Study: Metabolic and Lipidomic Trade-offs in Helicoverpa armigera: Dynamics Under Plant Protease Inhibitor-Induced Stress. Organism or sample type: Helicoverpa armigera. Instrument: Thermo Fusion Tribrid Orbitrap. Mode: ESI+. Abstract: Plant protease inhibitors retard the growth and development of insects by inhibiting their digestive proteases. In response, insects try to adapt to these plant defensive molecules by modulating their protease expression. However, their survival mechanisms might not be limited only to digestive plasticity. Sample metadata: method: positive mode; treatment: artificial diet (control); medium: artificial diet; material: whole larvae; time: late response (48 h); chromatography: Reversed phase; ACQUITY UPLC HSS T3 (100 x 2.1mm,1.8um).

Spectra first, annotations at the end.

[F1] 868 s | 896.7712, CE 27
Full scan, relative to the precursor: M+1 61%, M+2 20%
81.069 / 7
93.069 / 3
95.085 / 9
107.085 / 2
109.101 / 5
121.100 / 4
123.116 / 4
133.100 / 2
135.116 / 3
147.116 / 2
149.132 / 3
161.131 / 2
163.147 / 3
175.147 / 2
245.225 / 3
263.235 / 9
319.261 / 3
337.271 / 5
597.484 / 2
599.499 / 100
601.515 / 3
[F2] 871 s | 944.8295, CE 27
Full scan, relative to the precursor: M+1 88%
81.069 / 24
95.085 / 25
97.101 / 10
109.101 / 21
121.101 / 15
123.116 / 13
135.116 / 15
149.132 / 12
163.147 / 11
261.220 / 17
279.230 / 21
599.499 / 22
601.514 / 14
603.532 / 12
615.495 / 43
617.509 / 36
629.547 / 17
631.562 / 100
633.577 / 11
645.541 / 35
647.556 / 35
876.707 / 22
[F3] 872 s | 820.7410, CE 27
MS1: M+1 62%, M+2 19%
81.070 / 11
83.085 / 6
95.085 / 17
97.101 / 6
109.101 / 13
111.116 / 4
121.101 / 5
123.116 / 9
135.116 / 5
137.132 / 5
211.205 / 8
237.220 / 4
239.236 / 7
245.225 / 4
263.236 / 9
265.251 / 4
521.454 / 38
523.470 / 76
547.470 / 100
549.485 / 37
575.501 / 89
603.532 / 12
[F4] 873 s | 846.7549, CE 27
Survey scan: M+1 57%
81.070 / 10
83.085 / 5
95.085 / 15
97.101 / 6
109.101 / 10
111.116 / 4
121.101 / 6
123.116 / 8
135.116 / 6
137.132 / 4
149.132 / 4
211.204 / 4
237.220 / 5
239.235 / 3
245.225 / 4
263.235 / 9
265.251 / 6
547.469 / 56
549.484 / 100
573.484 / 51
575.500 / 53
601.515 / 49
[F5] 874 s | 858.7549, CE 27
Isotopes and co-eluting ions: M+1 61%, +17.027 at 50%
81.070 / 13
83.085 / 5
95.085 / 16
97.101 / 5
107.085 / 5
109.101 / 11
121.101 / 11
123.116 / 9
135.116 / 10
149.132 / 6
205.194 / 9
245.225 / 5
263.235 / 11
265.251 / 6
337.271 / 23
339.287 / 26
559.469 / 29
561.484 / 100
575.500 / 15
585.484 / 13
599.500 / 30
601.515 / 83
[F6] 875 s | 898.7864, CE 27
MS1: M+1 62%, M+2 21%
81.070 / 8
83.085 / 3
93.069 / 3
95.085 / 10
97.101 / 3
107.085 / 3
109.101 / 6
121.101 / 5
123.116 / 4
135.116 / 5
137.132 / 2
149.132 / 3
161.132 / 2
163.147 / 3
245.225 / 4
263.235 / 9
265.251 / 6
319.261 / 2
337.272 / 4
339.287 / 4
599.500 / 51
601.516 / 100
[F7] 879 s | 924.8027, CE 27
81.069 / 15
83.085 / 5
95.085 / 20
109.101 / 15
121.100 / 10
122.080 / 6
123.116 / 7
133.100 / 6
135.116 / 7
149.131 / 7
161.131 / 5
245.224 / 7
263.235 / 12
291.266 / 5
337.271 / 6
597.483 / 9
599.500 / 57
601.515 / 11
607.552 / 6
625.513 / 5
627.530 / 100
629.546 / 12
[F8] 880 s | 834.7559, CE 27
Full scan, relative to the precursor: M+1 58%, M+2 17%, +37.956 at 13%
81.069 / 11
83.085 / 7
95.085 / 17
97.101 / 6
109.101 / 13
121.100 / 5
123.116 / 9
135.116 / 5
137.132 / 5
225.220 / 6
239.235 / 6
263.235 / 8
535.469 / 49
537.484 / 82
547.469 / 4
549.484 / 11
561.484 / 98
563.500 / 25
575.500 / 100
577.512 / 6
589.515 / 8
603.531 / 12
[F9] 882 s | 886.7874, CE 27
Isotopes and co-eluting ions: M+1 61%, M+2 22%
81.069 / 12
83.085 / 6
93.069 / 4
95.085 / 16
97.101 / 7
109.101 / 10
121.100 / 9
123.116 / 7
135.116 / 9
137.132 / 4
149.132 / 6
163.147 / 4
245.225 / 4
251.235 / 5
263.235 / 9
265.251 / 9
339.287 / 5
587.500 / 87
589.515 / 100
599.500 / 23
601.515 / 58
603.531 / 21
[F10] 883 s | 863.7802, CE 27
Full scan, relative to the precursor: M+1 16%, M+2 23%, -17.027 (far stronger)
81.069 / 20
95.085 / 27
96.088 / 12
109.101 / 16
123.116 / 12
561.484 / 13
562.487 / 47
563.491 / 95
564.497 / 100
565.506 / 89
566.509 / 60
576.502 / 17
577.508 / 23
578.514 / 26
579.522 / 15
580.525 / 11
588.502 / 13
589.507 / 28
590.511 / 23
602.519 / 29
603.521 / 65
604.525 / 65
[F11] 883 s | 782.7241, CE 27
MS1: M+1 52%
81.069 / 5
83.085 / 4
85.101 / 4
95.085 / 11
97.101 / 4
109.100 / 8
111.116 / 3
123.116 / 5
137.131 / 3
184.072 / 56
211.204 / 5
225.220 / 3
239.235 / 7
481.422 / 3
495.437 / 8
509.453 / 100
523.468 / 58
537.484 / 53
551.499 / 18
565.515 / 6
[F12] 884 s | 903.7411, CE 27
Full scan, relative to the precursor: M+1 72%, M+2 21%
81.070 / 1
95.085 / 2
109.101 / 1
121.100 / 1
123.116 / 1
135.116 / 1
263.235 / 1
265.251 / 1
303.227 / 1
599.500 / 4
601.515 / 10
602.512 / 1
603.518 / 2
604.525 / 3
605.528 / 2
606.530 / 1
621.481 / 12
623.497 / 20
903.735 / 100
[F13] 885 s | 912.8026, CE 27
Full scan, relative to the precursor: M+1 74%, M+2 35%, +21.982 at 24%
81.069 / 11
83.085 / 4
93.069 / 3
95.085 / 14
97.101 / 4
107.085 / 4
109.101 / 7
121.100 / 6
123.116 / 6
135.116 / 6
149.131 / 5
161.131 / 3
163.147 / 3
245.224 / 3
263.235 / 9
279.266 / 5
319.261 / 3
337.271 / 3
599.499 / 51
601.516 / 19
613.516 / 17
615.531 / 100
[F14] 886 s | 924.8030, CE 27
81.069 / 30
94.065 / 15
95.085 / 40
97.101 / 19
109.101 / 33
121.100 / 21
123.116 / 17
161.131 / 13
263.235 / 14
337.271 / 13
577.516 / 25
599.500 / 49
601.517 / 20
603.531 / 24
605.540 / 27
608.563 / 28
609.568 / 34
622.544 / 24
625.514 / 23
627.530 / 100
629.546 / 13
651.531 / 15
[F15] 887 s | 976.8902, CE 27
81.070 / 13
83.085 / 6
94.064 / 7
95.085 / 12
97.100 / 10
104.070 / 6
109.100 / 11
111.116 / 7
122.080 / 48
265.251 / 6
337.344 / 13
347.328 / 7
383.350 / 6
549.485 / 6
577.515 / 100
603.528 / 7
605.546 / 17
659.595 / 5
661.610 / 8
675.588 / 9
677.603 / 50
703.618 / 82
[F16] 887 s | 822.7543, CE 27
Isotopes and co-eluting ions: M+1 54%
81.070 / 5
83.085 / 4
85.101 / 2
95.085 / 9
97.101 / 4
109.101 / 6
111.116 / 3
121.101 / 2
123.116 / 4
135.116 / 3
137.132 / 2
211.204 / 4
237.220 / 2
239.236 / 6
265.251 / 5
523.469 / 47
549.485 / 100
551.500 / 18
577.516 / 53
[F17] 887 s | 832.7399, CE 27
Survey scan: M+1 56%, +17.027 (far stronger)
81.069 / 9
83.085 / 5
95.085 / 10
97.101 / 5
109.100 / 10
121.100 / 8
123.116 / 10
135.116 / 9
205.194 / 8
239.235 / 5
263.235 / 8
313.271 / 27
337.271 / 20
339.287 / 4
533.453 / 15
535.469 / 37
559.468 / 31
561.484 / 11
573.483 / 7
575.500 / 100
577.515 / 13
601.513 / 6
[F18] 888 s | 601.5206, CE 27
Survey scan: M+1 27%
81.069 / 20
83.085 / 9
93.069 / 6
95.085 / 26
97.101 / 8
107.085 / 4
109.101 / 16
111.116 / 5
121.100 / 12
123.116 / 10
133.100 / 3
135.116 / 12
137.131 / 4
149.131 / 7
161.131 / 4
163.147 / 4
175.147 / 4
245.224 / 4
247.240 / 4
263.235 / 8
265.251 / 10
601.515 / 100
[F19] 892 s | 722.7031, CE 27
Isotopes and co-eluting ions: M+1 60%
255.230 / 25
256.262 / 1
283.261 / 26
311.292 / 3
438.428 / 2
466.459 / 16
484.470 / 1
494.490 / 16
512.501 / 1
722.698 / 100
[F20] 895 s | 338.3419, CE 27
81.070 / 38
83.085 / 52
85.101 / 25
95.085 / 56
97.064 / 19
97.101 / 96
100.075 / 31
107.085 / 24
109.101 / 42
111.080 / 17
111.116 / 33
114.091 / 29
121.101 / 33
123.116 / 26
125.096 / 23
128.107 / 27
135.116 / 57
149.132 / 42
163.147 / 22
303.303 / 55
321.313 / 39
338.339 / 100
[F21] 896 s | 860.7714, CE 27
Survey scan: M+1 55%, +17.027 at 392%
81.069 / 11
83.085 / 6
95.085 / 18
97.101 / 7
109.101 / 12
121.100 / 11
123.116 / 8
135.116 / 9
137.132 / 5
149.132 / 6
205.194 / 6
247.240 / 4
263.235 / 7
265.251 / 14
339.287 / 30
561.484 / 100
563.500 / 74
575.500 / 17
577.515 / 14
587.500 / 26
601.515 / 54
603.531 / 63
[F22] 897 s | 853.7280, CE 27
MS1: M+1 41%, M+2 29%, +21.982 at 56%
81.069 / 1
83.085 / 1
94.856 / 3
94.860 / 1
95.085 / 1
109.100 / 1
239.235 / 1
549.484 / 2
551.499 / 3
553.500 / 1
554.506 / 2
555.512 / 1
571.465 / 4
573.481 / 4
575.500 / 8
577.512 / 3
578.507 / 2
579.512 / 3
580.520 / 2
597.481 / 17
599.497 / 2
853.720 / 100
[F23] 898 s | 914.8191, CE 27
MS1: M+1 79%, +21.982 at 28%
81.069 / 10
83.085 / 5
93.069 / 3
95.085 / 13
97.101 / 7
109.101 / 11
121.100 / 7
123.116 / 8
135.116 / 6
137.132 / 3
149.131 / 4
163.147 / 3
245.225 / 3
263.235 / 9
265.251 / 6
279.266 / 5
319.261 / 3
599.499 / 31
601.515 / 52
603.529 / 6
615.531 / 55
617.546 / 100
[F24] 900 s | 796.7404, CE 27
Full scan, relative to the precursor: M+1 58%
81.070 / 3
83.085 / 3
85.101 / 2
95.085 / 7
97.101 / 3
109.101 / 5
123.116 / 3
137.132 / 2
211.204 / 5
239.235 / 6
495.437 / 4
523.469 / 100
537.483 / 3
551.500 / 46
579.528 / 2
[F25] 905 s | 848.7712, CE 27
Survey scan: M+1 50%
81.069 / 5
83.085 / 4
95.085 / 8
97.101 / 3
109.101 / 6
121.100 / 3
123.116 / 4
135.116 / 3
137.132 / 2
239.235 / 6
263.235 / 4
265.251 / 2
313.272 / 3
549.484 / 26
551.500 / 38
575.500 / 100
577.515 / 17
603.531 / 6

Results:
F1 (896.7712): Lipid: TG 54:6 (C57H98O6, [M+NH4]+). Sum composition; the individual chains are not resolved.
Peak assignments: 599.499 C39H67O4+; 337.271 C21H37O3+; 263.235 C18H31O+; 123.116 C9H15+; 109.101 C8H13+; 95.085 C7H11+; 81.069 C6H9+
F2 (944.8295): Ion formula probably C59H110NO7+.
Peak assignments: 647.556 C41H75O5+; 645.541 C41H73O5+; 633.577 C41H77O4+; 631.562 C41H75O4+; 629.547 C41H73O4+; 617.509 C39H69O5+; 615.495 C39H67O5+; 603.532 C39H71O4+; 601.514 C39H69O4+; 599.499 C39H67O4+; 279.230 C18H31O2+; 261.220 C18H29O+; 163.147 C12H19+; 149.132 C11H17+; 135.116 C10H15+; 123.116 C9H15+; 121.101 C9H13+; 109.101 C8H13+; 97.101 C7H13+; 95.085 C7H11+; 81.069 C6H9+
F3 (820.7410): Level 3: TG 48:2 | C51H94O6 | [M+NH4]+. Only the total of carbons and double bonds is known.
Peak assignments: 603.532 C39H71O4+; 575.501 C37H67O4+; 549.485 C35H65O4+; 547.470 C35H63O4+; 523.470 C33H63O4+; 521.454 C33H61O4+; 263.236 C18H31O+; 239.236 C16H31O+; 211.205 C14H27O+; 137.132 C10H17+; 135.116 C10H15+; 123.116 C9H15+; 121.101 C9H13+; 109.101 C8H13+; 97.101 C7H13+; 95.085 C7H11+; 83.085 C6H11+; 81.070 C6H9+
F4 (846.7549): Level 3: TG 50:3 | C53H96O6 | [M+NH4]+. Sum composition; the individual chains are not resolved.
Peak assignments: 601.515 C39H69O4+; 575.500 C37H67O4+; 573.484 C37H65O4+; 549.484 C35H65O4+; 547.469 C35H63O4+; 265.251 C18H33O+; 263.235 C18H31O+; 237.220 C16H29O+; 211.204 C14H27O+; 137.132 C10H17+; 135.116 C10H15+; 123.116 C9H15+; 121.101 C9H13+; 109.101 C8H13+; 97.101 C7H13+; 95.085 C7H11+; 83.085 C6H11+; 81.070 C6H9+
F5 (858.7549): triacylglycerol; TG 51:4; C54H96O6; [M+NH4]+.
Peak assignments: 601.515 C39H69O4+; 599.500 C39H67O4+; 585.484 C38H65O4+; 575.500 C37H67O4+; 561.484 C36H65O4+; 559.469 C36H63O4+; 339.287 C21H39O3+; 337.271 C21H37O3+; 265.251 C18H33O+; 263.235 C18H31O+; 245.225 C18H29+; 205.194 C15H25+; 149.132 C11H17+; 135.116 C10H15+; 123.116 C9H15+; 121.101 C9H13+; 109.101 C8H13+; 107.085 C8H11+; 97.101 C7H13+; 95.085 C7H11+; 83.085 C6H11+; 81.070 C6H9+
F6 (898.7864): [M+NH4]+ of TG 54:5, C57H100O6 (rule-based lipid annotation). Sum composition; the individual chains are not resolved.
Peak assignments: 601.516 C39H69O4+; 599.500 C39H67O4+; 265.251 C18H33O+; 263.235 C18H31O+; 135.116 C10H15+; 123.116 C9H15+; 121.101 C9H13+; 109.101 C8H13+; 95.085 C7H11+; 81.070 C6H9+
F7 (924.8027): No annotation.
F8 (834.7559): Lipid: TG 49:2 (C52H96O6, [M+NH4]+). Only the total of carbons and double bonds is known.
Peak assignments: 603.531 C39H71O4+; 589.515 C38H69O4+; 575.500 C37H67O4+; 563.500 C36H67O4+; 561.484 C36H65O4+; 549.484 C35H65O4+; 547.469 C35H63O4+; 537.484 C34H65O4+; 535.469 C34H63O4+; 263.235 C18H31O+; 239.235 C16H31O+; 225.220 C15H29O+; 137.132 C10H17+; 135.116 C10H15+; 123.116 C9H15+; 121.100 C9H13+; 109.101 C8H13+; 97.101 C7H13+; 95.085 C7H11+; 83.085 C6H11+; 81.069 C6H9+
F9 (886.7874): Level 3: TG 53:4 | C56H100O6 | [M+NH4]+.
Peak assignments: 603.531 C39H71O4+; 601.515 C39H69O4+; 599.500 C39H67O4+; 589.515 C38H69O4+; 587.500 C38H67O4+; 339.287 C21H39O3+; 265.251 C18H33O+; 263.235 C18H31O+; 251.235 C17H31O+; 149.132 C11H17+; 135.116 C10H15+; 123.116 C9H15+; 121.100 C9H13+; 109.101 C8H13+; 97.101 C7H13+; 95.085 C7H11+; 83.085 C6H11+; 81.069 C6H9+
F10 (863.7802): The ion is C53H103N2O6+. Another ion of the same compound would help confirm this. Confidence 0.98.
Peak assignments: 604.525 C38H70NO4+; 590.511 C37H68NO4+; 580.525 C36H70NO4+; 566.509 C35H68NO4+; 564.497 C35H66NO4+; 561.484 C36H65O4+; 123.116 C9H15+; 109.101 C8H13+; 95.085 C7H11+; 81.069 C6H9+
F11 (782.7241): Level 3: TG 45:0 | C48H92O6 | [M+NH4]+.
Peak assignments: 565.515 C36H69O4+; 551.499 C35H67O4+; 537.484 C34H65O4+; 523.468 C33H63O4+; 509.453 C32H61O4+; 495.437 C31H59O4+; 239.235 C16H31O+; 211.204 C14H27O+; 123.116 C9H15+; 109.100 C8H13+; 97.101 C7H13+; 95.085 C7H11+; 81.069 C6H9+
F12 (903.7411): C57H100NaO6+; most likely C57H100O6 as [M+Na]+. No structure assigned. Confidence 0.94.
Peak assignments: 903.735 C57H100NaO6+ precursor; 623.497 C39H68NaO4+; 621.481 C39H66NaO4+; 605.528 C42H69O2+; 303.227 C18H32NaO2+; 263.235 C18H31O+; 109.101 C8H13+; 95.085 C7H11+; 81.070 C6H9+
F13 (912.8026): [M+NH4]+ of TG 55:5, C58H102O6 (rule-based lipid annotation).
Peak assignments: 615.531 C40H71O4+; 613.516 C40H69O4+; 601.516 C39H69O4+; 599.499 C39H67O4+; 279.266 C19H35O+; 263.235 C18H31O+; 149.131 C11H17+; 135.116 C10H15+; 123.116 C9H15+; 121.100 C9H13+; 109.101 C8H13+; 95.085 C7H11+; 83.085 C6H11+; 81.069 C6H9+
F14 (924.8030): Not annotated.
F15 (976.8902): Precursor ion composition C61H118NO7+; no structure assigned.
Peak assignments: 703.618 C45H83O5+; 677.603 C43H81O5+; 675.588 C43H79O5+; 661.610 C43H81O4+; 659.595 C43H79O4+; 605.546 C39H73O4+; 577.515 C37H69O4+; 549.485 C35H65O4+; 383.350 C24H47O3+; 347.328 C24H43O+; 337.344 C23H45O+; 265.251 C18H33O+; 122.080 C4H12NO3+; 111.116 C8H15+; 109.100 C8H13+; 104.070 C4H10NO2+; 97.100 C7H13+; 95.085 C7H11+; 94.064 C6H8N+; 83.085 C6H11+; 81.070 C6H9+
F16 (822.7543): [M+NH4]+ of TG 48:1, C51H96O6 (rule-based lipid annotation).
Peak assignments: 577.516 C37H69O4+; 551.500 C35H67O4+; 549.485 C35H65O4+; 523.469 C33H63O4+; 265.251 C18H33O+; 239.236 C16H31O+; 211.204 C14H27O+; 109.101 C8H13+; 97.101 C7H13+; 95.085 C7H11+; 83.085 C6H11+; 81.070 C6H9+
F17 (832.7399): Level 3: TG 49:3 | C52H94O6 | [M+NH4]+.
Peak assignments: 577.515 C37H69O4+; 575.500 C37H67O4+; 573.483 C37H65O4+; 561.484 C36H65O4+; 559.468 C36H63O4+; 535.469 C34H63O4+; 533.453 C34H61O4+; 339.287 C21H39O3+; 337.271 C21H37O3+; 313.271 C19H37O3+; 263.235 C18H31O+; 239.235 C16H31O+; 205.194 C15H25+; 135.116 C10H15+; 123.116 C9H15+; 121.100 C9H13+; 109.100 C8H13+; 97.101 C7H13+; 95.085 C7H11+; 83.085 C6H11+; 81.069 C6H9+
F18 (601.5206): C39H69O4+; most likely C39H70O5 as [M+H-H2O]+. No structure assigned. Confidence 0.94.
Peak assignments: 601.515 C39H69O4+ precursor; 265.251 C18H33O+; 263.235 C18H31O+; 247.240 C18H31+; 245.224 C18H29+; 175.147 C13H19+; 163.147 C12H19+; 161.131 C12H17+; 149.131 C11H17+; 137.131 C10H17+; 135.116 C10H15+; 133.100 C10H13+; 123.116 C9H15+; 121.100 C9H13+; 111.116 C8H15+; 109.101 C8H13+; 107.085 C8H11+; 97.101 C7H13+; 95.085 C7H11+; 93.069 C7H9+; 83.085 C6H11+; 81.069 C6H9+
F19 (722.7031): Ion formula probably C46H92NO4+. Confidence 0.53.
Peak assignments: 722.698 C46H92NO4+ precursor; 494.490 C32H64NO2+; 484.470 C30H62NO3+; 466.459 C30H60NO2+; 438.428 C28H56NO2+; 311.292 C20H39O2+; 283.261 C18H35O2+; 255.230 C16H31O2+
F20 (338.3419): C22H44NO+; most likely C22H43NO as [M+H]+. No structure assigned.
Peak assignments: 338.339 C22H44NO+ precursor; 321.313 C22H41O+; 303.303 C22H39+; 163.147 C12H19+; 149.132 C11H17+; 135.116 C10H15+; 128.107 C7H14NO+; 125.096 C8H13O+; 123.116 C9H15+; 121.101 C9H13+; 114.091 C6H12NO+; 111.116 C8H15+; 111.080 C7H11O+; 109.101 C8H13+; 107.085 C8H11+; 100.075 C5H10NO+; 97.101 C7H13+; 97.064 C6H9O+; 95.085 C7H11+; 85.101 C6H13+; 83.085 C6H11+; 81.070 C6H9+
F21 (860.7714): Level 3: TG 51:3 | C54H98O6 | [M+NH4]+.
Peak assignments: 603.531 C39H71O4+; 601.515 C39H69O4+; 587.500 C38H67O4+; 577.515 C37H69O4+; 575.500 C37H67O4+; 563.500 C36H67O4+; 561.484 C36H65O4+; 339.287 C21H39O3+; 265.251 C18H33O+; 263.235 C18H31O+; 205.194 C15H25+; 149.132 C11H17+; 137.132 C10H17+; 135.116 C10H15+; 123.116 C9H15+; 121.100 C9H13+; 109.101 C8H13+; 97.101 C7H13+; 95.085 C7H11+; 83.085 C6H11+; 81.069 C6H9+
F22 (853.7280): C53H98NaO6+; most likely C53H98O6 as [M+Na]+. No structure assigned. Class: Glycerolipids. Confidence 0.90.
Peak assignments: 853.720 C53H98NaO6+ precursor; 599.497 C37H68NaO4+; 597.481 C37H66NaO4+; 577.512 C35H70NaO4+; 573.481 C35H66NaO4+; 571.465 C35H64NaO4+; 555.512 C38H67O2+; 239.235 C16H31O+; 95.085 C7H11+; 81.069 C6H9+
F23 (914.8191): triacylglycerol; TG 55:4; C58H104O6; [M+NH4]+.
Peak assignments: 617.546 C40H73O4+; 615.531 C40H71O4+; 603.529 C39H71O4+; 601.515 C39H69O4+; 599.499 C39H67O4+; 279.266 C19H35O+; 265.251 C18H33O+; 263.235 C18H31O+; 149.131 C11H17+; 135.116 C10H15+; 123.116 C9H15+; 121.100 C9H13+; 109.101 C8H13+; 97.101 C7H13+; 95.085 C7H11+; 83.085 C6H11+; 81.069 C6H9+
F24 (796.7404): triacylglycerol; TG 46:0; C49H94O6; [M+NH4]+. Only the total of carbons and double bonds is known.
Peak assignments: 551.500 C35H67O4+; 523.469 C33H63O4+; 239.235 C16H31O+; 211.204 C14H27O+; 109.101 C8H13+; 95.085 C7H11+
F25 (848.7712): triacylglycerol; TG 50:2; C53H98O6; [M+NH4]+.
Peak assignments: 603.531 C39H71O4+; 577.515 C37H69O4+; 575.500 C37H67O4+; 551.500 C35H67O4+; 549.484 C35H65O4+; 239.235 C16H31O+; 123.116 C9H15+; 109.101 C8H13+; 95.085 C7H11+; 81.069 C6H9+
